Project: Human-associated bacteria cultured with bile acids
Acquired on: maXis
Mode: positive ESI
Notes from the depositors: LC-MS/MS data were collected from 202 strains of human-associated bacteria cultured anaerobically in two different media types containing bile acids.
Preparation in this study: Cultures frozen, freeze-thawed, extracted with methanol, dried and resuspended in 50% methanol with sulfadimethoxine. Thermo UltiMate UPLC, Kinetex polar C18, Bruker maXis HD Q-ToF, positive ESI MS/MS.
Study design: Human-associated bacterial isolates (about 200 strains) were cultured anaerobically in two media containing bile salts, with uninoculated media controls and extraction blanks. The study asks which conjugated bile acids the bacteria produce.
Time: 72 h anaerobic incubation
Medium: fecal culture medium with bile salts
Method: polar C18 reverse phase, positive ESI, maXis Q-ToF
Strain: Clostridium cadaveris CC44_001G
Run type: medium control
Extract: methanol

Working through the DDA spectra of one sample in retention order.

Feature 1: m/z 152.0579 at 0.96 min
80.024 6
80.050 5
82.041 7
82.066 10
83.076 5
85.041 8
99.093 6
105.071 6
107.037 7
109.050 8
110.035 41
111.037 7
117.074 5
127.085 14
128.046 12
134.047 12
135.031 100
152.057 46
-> Ion formula C5H6N5O+; adduct and structure open. Class: Imidazopyrimidines. Confidence 1.00.
Fragment ions: 80.024: C3H2N3+; 85.041: C3H5N2O+; 109.050: C4H5N4+; 110.035: C4H4N3O+; 134.047: C5H4N5+; 135.031: C5H3N4O+; 152.057: C5H6N5O+ (precursor)

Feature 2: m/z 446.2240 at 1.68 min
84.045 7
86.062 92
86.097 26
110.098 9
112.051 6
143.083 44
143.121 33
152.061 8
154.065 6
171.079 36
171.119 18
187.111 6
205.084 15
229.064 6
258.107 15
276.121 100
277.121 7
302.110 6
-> Likely formula C18H31N5O8 ([M+H]+, ion C18H32N5O8+). Confidence 0.93.
Fragment ions: 84.045: C4H6NO+; 86.097: C5H12N+; 112.051: C4H6N3O+; 154.065: C11H8N+; 171.079: C10H9N3+•; 187.111: C13H15O+; 205.084: C10H11N3O2+•; 258.107: C10H16N3O5+; 302.110: C10H16N5O6+
Possible structures for C18H31N5O8 [M+H]+ (probability): CC(C)CC(NC(=O)CN)C(=O)N1CC(O)CC1C(=O)NCC(=O)NC(CO)C(=O)O (in silico): 7%; CCC(C)C(NC(=O)CN)C(=O)N1CC(O)CC1C(=O)NCC(=O)NC(CO)C(=O)O (in silico): 4%; none of these: 89%

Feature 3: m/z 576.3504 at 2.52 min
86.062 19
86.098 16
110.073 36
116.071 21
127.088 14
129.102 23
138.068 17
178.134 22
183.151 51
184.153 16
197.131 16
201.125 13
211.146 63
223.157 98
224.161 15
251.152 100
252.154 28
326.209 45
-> Likely formula C28H45N7O6 ([M+H]+, ion C28H46N7O6+). Class: Polypeptides. Confidence 0.94.
Fragment ions: 116.071: C5H10NO2+; 129.102: C6H13N2O+; 138.068: C8H10O2+•; 178.134: C10H16N3+; 197.131: C15H17+; 201.125: C12H15N3+•
Possible structures for C28H45N7O6 [M+H]+ (probability): CC(C)CC(NC(=O)C1CCCN1C(=O)C(CC(C)C)NC(=O)C(N)Cc1cnc[nH]1)C(=O)N1CCCC1C(=O)O: 13%; CCC(C)C(NC(=O)C1CCCN1C(=O)C(NC(=O)C(N)Cc1cnc[nH]1)C(C)CC)C(=O)N1CCCC1C(=O)O (in silico): 4%; CCC(C)C(NC(=O)C(N)Cc1cnc[nH]1)C(=O)N1CCCC1C(=O)NC(CC(C)C)C(=O)N1CCCC1C(=O)O (in silico): 3%; none of these: 80%

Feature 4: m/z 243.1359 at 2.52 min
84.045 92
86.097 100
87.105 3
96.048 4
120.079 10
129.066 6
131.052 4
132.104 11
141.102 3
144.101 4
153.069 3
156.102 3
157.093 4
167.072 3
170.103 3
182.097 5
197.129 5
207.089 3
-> Ion formula C11H19N2O4+; adduct and structure open. Confidence 1.00.
Fragment ions: 84.045: C4H6NO+; 86.097: C5H12N+; 129.066: C5H9N2O2+; 197.129: C10H17N2O2+

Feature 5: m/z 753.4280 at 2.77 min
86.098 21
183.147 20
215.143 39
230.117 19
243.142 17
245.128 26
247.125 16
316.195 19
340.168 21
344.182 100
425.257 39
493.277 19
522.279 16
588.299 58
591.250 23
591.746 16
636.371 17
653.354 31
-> Formula C42H53FN8O4 ([M+H]+), rings plus double bonds: 20. No structure assigned.
Fragment ions: 243.142: C16H18FN+•; 591.250: C36H34FN3O4+•; 636.371: C39H47FN5O2+

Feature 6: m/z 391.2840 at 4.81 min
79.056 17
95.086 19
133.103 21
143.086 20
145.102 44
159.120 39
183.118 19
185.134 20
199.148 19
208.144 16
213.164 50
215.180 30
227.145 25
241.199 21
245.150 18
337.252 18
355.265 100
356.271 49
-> Ion formula C24H39O4+; adduct and structure open. Class: Steroids and steroid derivatives. Confidence 1.00.
Fragment ions: 95.086: C7H11+; 143.086: C11H11+; 145.102: C11H13+; 199.148: C15H19+; 213.164: C16H21+; 215.180: C16H23+; 337.252: C24H33O+; 355.265: C24H35O2+
Possible structures (probability): Muricholic acid, CC(CCC(=O)O)C1CCC2C3C(O)C(O)C4CC(O)CCC4(C)C3CCC12C as [M+H-H2O]+: 4%; 3a,7k-chenodeoxy-cholic-acid, CC(CCC(=O)O)C1CCC2C3C(=O)CC4CC(O)CCC4(C)C3CCC12C as [M+H]+: 4%; 12alpha-hydroxy-3-oxo-5beta-cholan-24-oate, CC(CCC(=O)O)C1CCC2C3CCC4CC(=O)CCC4(C)C3CC(O)C12C as [M+H]+: 3%; none of these: 89%

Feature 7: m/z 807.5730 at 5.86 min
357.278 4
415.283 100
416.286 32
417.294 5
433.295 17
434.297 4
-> Ion formula C48H80NaO8+; adduct and structure open. Confidence 0.97.
Fragment ions: 433.295: C26H41O5+

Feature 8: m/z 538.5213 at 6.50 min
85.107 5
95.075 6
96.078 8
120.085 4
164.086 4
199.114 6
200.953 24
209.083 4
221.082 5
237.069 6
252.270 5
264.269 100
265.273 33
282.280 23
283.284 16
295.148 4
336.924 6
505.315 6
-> Head-group and chain ions give ceramide: Cer 18:1;O2/16:0, C34H67NO3, [M+H]+.
Fragment ions: 252.270: C17H34N+; 264.269: C18H34N+; 282.280: C18H36NO+

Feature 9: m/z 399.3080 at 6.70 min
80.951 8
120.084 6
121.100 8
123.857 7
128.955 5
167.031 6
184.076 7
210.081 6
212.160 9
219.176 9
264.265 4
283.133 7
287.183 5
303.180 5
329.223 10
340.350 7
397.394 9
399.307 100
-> Unassigned.

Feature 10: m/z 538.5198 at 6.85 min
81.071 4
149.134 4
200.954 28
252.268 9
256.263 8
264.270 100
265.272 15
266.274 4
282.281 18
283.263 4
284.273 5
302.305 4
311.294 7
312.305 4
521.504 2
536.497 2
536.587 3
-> Level 3: Cer 18:1;O2/16:0 | C34H67NO3 | [M+H]+.
Fragment ions: 252.268: C17H34N+; 256.263: C16H34NO+; 311.294: C20H39O2+
